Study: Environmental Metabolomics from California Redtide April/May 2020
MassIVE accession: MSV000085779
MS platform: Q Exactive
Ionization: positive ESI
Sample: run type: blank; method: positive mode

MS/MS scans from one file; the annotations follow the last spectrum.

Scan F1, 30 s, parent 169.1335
79.054(7) C6H7+; 81.070(19) C6H9+; 82.065(7) C5H8N+; 83.061(9) C4H7N2+; 84.081(9) C5H10N+; 85.077(14) C4H9N2+; 86.097(7) C5H12N+; 86.956(10); 86.964(8); 87.092(7) C4H11N2+; 95.086(11) C7H11+; 96.081(7) C6H10N+; 97.076(20) C5H9N2+; 98.097(6) C6H12N+; 99.092(9) C5H11N2+; 107.086(8) C8H11+; 109.065(34) C7H9O+; 109.101(10) C8H13+; 110.060(7) C6H8NO+; 110.071(10); 111.092(22) C6H11N2+; 123.080(20); 123.116(9); 124.087(6); 124.111(7) C8H14N+; 125.108(11) C7H13N2+; 126.102(8); 127.086(8) C6H11N2O+; 128.019(8); 142.122(7) C8H16NO+; 142.133(10); 151.074(8); 151.086(8); 151.122(11); 152.118(7); 169.133(100) precursor
Scan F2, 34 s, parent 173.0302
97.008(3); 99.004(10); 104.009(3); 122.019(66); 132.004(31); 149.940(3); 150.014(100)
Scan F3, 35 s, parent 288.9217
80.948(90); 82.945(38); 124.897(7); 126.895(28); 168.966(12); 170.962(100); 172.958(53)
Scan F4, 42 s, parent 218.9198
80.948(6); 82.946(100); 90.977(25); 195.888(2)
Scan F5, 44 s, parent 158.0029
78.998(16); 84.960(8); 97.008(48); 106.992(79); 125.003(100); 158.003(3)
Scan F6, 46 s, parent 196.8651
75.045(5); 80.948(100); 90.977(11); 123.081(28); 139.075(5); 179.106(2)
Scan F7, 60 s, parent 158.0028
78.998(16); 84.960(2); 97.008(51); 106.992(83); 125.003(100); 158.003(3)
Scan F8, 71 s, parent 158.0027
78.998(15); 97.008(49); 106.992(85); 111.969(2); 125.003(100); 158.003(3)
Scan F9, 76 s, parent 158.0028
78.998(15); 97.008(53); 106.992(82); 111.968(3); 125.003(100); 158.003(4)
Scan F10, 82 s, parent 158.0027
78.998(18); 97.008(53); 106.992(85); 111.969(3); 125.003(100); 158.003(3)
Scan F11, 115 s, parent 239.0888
89.060(100) C4H9O2+; 107.071(3); 133.086(46) C6H13O3+; 151.096(3); 177.112(4); 195.122(3); 221.078(4) C10H14NaO4+; 239.089(37) precursor
Scan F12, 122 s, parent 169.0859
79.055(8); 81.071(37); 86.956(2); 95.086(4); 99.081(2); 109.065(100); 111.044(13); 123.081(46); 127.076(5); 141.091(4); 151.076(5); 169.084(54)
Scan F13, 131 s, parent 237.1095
87.045(10) C4H7O2+; 90.977(5); 93.070(1) C7H9+; 95.086(1) C7H11+; 97.065(2) C6H9O+; 115.076(10) C6H11O2+; 121.102(1); 123.080(3); 131.085(1) C10H11+; 145.065(1) C10H9O+; 149.059(1); 149.096(1) C10H13O+; 156.111(1); 177.091(1); 179.068(2) C8H12NaO3+; 179.106(3) C11H15O2+; 213.922(1); 219.101(3) C11H16NaO3+; 219.138(1); 237.110(100) precursor
Scan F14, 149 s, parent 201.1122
85.029(2); 93.070(2); 95.050(4) C6H7O+; 95.086(37) C7H11+; 97.065(3); 103.039(7) C4H7O3+; 109.065(3); 109.102(2); 113.060(10) C6H9O2+; 119.086(13) C9H11+; 121.101(5); 123.081(100); 125.060(3); 137.096(10); 141.055(3); 147.080(3); 155.070(4); 165.091(9) C10H13O2+; 183.102(12) C10H15O3+; 201.110(9)
Scan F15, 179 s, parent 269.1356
153.053(1); 181.083(1); 207.099(1); 211.094(41) C9H16NaO4+; 251.089(2); 251.120(1); 269.136(100) precursor
Scan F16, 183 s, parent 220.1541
75.045(4) C3H7O2+; 83.086(7) C6H11+; 93.070(4); 95.086(5) C7H11+; 97.065(77) C6H9O+; 101.060(3); 107.086(8) C8H11+; 109.065(3); 111.081(7) C7H11O+; 111.117(5) C8H15+; 115.076(100) C6H11O2+; 121.101(31); 123.081(13); 125.060(17) C7H9O2+; 127.075(3); 129.091(14) C7H13O2+; 139.075(5) C8H11O2+; 139.112(13) C9H15O+; 143.070(32) C7H11O3+; 149.096(28) C10H13O+; 167.070(4); 167.107(87) C10H15O2+; 185.082(3); 185.117(21) C10H17O3+; 203.091(9); 203.127(4)
Scan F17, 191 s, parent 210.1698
99.081(2); 117.091(100) C6H13O2+; 135.101(9) C6H15O3+; 149.060(2); 168.066(2); 175.133(4); 193.143(41) C9H21O4+
Scan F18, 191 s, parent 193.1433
75.044(3); 81.071(4) C6H9+; 87.045(3); 93.070(3); 95.049(3); 95.086(2); 99.081(8) C6H11O+; 103.039(2); 105.070(6) C8H9+; 107.086(7) C8H11+; 107.960(2); 109.065(5) C7H9O+; 109.101(5) C8H13+; 111.044(2); 117.091(100) C6H13O2+; 119.086(5); 120.081(2); 123.080(7); 129.069(2); 131.054(2); 133.065(5); 133.101(7); 135.043(2); 135.080(8); 135.101(4) C6H15O3+; 137.060(3); 137.096(2); 147.081(8); 147.117(5); 151.075(15); 151.112(9); 165.091(5); 175.076(6); 175.112(8); 193.142(4) precursor

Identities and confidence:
F1 (169.1335): Composition C9H17N2O+; not identified further. Estimated probability 0.96.
F2 (173.0302): No annotation.
F3 (288.9217): Unassigned.
F4 (218.9198): Unknown.
F5 (158.0029): Unknown.
F6 (196.8651): Not annotated.
F7 (158.0028): Not annotated.
F8 (158.0027): No annotation.
F9 (158.0028): No confident match or formula.
F10 (158.0027): No confident match or formula.
F11 (239.0888): Composition C10H16NaO5+; not identified further. Another ion of the same compound would help confirm this.
F12 (169.0859): No confident match or formula.
F13 (237.1095): Ion C11H18NaO4+, likely [M+Na]+ of C11H18O4; structure open. Another ion of the same compound would help confirm this.
F14 (201.1122): Composition C10H17O4+; not identified further. Estimated probability 0.99.
F15 (269.1356): Ion C12H22NaO5+, likely [M+Na]+ of C12H22O5; structure open. Estimated probability 0.94.
F16 (220.1541): Ion C10H22NO4+, likely [M+NH4]+ of C10H18O4; structure open. Estimated probability 0.97.
F17 (210.1698): Ion C9H24NO4+, likely [M+NH4]+ of C9H20O4; structure open. Estimated probability 0.99.
Candidates for C9H20O4 [M+NH4]+, with the chance of each: 1-[2-(2-hydroxypropoxy)propoxy]propan-2-ol, CC(O)COCC(C)OCC(C)O: 12%; 3-[3-(3-hydroxypropoxy)propoxy]propan-1-ol, OCCCOCCCOCCCO: 8%; something else: 80%
F18 (193.1433): Ion C9H21O4+, likely [M+H]+ of C9H20O4; structure open. Class: Organooxygen compounds.
